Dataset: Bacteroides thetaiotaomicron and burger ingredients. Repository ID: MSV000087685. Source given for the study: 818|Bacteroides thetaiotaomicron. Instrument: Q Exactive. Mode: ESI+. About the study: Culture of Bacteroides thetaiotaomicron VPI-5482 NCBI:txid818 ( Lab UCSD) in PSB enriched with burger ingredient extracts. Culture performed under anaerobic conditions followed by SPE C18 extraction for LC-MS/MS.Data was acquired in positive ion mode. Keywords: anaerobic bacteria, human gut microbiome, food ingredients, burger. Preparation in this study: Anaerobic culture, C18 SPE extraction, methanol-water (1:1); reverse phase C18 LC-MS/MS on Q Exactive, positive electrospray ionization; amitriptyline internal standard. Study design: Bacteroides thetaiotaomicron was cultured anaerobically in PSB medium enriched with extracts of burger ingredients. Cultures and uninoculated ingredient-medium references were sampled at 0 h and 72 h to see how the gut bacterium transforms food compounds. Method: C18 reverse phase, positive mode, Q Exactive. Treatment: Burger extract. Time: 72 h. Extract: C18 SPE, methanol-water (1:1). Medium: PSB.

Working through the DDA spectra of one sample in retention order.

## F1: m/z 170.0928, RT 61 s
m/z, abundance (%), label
70.0655, 4, 
83.0606, 4, C4H7N2+ loss of C3H5NO2
96.0683, 34, 
97.0761, 13, C5H9N2+ loss of C2H3NO2
107.9601, 5, 
109.0761, 60, C6H9N2+ loss of CH3NO2
110.0714, 26, 
119.0190, 5, 
124.0870, 31, C6H10N3+ loss of CH2O2
125.0711, 5, C6H9N2O+ loss of CH3NO
126.1027, 24, C6H12N3+ loss of CO2
136.0758, 4, 
142.0350, 10, 
170.0926, 100, C7H12N3O2+ precursor
Annotation: C7H11N3O2, [M+H]+: 3-methylhistidine or an isomer (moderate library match). Cn1cncc1CC(N)C(=O)O The spectrum does not separate it from 1-Methyl-L-histidine (Cn1cnc(CC(N)C(=O)O)c1). Compound class: Carboxylic acids and derivatives.

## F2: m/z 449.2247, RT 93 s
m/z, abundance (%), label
70.0656, 11, C4H8N+
74.0604, 54, C3H8NO+
84.0446, 8, C4H6NO+
86.0966, 24, C5H12N+
101.0711, 14, C4H9N2O+
134.0448, 7, C4H8NO4+
142.1228, 5, C8H16NO+
143.1183, 7, C7H15N2O+
187.1443, 100, C9H19N2O2+
215.1393, 25, C10H19N2O3+
217.0821, 15, C8H13N2O5+
235.0928, 62, C8H15N2O6+
316.1870, 4, C14H26N3O5+ loss of C4H7NO4
431.2154, 5, C18H31N4O8+ loss of H2O
Annotation: Ion C18H33N4O9+, likely [M+H]+ of C18H32N4O9; structure open. Likely class: Polypeptides. Confidence 0.99.
Candidates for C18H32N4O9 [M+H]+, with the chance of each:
- CC(C)CC(NC(=O)C(N)C(C)O)C(=O)NC(C(=O)NC(CC(=O)O)C(=O)O)C(C)O (in silico) 0.11
- CCC(C)C(NC(=O)C(N)C(C)O)C(=O)NC(C(=O)NC(CC(=O)O)C(=O)O)C(C)O (in silico) 0.07
- not listed 0.82

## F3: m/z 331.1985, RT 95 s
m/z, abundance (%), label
70.0655, 29, C4H8N+
72.0812, 100, C4H10N+
84.0811, 7, C5H10N+
86.0966, 46, C5H12N+
120.0809, 46, C8H10N+
129.1024, 56, C6H13N2O+
130.0502, 7, C5H8NO3+
147.0768, 9, C5H11N2O3+ loss of C9H16N2O2
157.0974, 19, C7H13N2O2+ loss of C7H14N2O3
157.1335, 12, C8H17N2O+ loss of C6H10N2O4
166.0865, 34, C9H12NO2+ loss of C5H15N3O3
175.1077, 35, C7H15N2O3+ loss of C7H12N2O2
184.1523, 6, 
211.1447, 7, C11H19N2O2+ loss of C3H8N2O3
Annotation: Ion C14H27N4O5+, likely [M+H]+ of C14H26N4O5; structure open. Confidence 0.95.

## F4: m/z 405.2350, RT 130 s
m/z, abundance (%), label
60.0450, 3, 
70.0655, 2, 
72.0811, 13, C4H10N+
86.0966, 100, C5H12N+
87.0553, 4, C3H7N2O+
114.0914, 6, C6H12NO+
159.1130, 80, C7H15N2O2+
173.1283, 5, C8H17N2O2+
187.1079, 42, C8H15N2O3+
201.1235, 11, C9H17N2O3+
219.1342, 44, C9H19N2O4+ loss of C8H14N2O3
255.1709, 3, 
300.1922, 8, C14H26N3O4+ loss of C3H7NO3
Annotation: Ion C17H33N4O7+, likely [M+H]+ of C17H32N4O7; structure open. Likely class: Polypeptides. Confidence 1.00.
Candidates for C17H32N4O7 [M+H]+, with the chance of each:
- CC(C)CC(NC(=O)C(NC(=O)C(N)CO)C(C)C)C(=O)NC(CO)C(=O)O 0.44
- CCC(C)C(NC(=O)C(NC(=O)C(N)CO)C(C)C)C(=O)NC(CO)C(=O)O (in silico) 0.04
- not listed 0.52

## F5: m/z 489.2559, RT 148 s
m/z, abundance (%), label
70.0655, 9, C4H8N+
72.0812, 100, C4H10N+
84.0447, 7, C4H6NO+
86.0967, 21, C5H12N+
102.0551, 8, C4H8NO2+
129.0661, 8, C5H9N2O2+
130.0502, 5, C5H8NO3+
148.0607, 40, C5H10NO4+
197.1287, 18, C10H17N2O2+
215.1394, 49, C10H19N2O3+
225.1237, 8, C11H17N2O3+
243.1346, 20, C11H19N2O4+
247.1293, 49, C10H19N2O5+
324.1920, 6, C16H26N3O4+ loss of C5H11NO5
Annotation: Ion C21H37N4O9+, likely [M+H]+ of C21H36N4O9; structure open. Likely class: Polypeptides. Confidence 1.00.
Candidates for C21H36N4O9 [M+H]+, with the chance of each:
- CC(C)CC(NC(=O)C(N)CCC(=O)O)C(=O)NC(C(=O)NC(CCC(=O)O)C(=O)O)C(C)C (in silico) 0.06
- CCC(C)C(NC(=O)C(N)CCC(=O)O)C(=O)NC(C(=O)NC(CCC(=O)O)C(=O)O)C(C)C (in silico) 0.04
- not listed 0.90

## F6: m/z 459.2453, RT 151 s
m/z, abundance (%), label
70.0655, 62, C4H8N+
72.0812, 2, 
86.0968, 6, C5H12N+
129.0660, 3, 
197.1287, 4, C10H17N2O2+
199.1078, 4, C9H15N2O3+
215.1393, 16, C10H19N2O3+
217.1186, 100, C9H17N2O4+
217.1501, 2, 
245.1144, 4, 
Annotation: Composition C20H35N4O8+; not identified further. Likely class: Polypeptides. Confidence 0.99.

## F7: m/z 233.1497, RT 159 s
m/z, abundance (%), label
60.0449, 34, C2H6NO+ loss of C8H15NO3
70.0291, 5, 
84.0811, 4, 
86.0966, 62, C5H12N+ loss of C5H9NO4
87.0555, 5, C3H7N2O+ loss of C7H14O3
132.9584, 10, 
136.0759, 4, 
146.1177, 100, C7H16NO2+ loss of C3H5NO2
150.9692, 5, 
173.1287, 48, C8H17N2O2+ loss of C2H4O2
191.9717, 19, 
201.1238, 5, C9H17N2O3+ loss of CH4O
215.1394, 5, C10H19N2O3+ loss of H2O
233.1500, 16, C10H21N2O4+ precursor
Annotation: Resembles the [M+H]+ spectrum of Serylleucine (CC(C)CC(NC(=O)C(N)CO)C(=O)O, m/z 219.1339); the precursor differs by +CH2. Ion C10H21N2O4+, neutral C10H20N2O4. Likely change: one more CH2 (methylated form or homolog). Treat the relationship as a lead only.

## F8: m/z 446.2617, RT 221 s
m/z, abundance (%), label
60.0450, 9, C2H6NO+
70.0656, 26, C4H8N+
72.0812, 57, C4H10N+
86.0966, 100, C5H12N+
129.1024, 9, C6H13N2O+
132.1017, 20, C6H14NO2+
145.0611, 9, C5H9N2O3+
171.0765, 19, C7H11N2O3+
171.1132, 15, C8H15N2O2+
173.1287, 12, C8H17N2O2+
198.0872, 14, C8H12N3O3+
201.1235, 11, C9H17N2O3+
315.1660, 19, C13H23N4O5+ loss of C6H13NO2
428.2505, 9, C19H34N5O6+ loss of H2O
Annotation: Ion C19H36N5O7+, likely [M+H]+ of C19H35N5O7; structure open. Likely class: Polypeptides. Confidence 0.97.
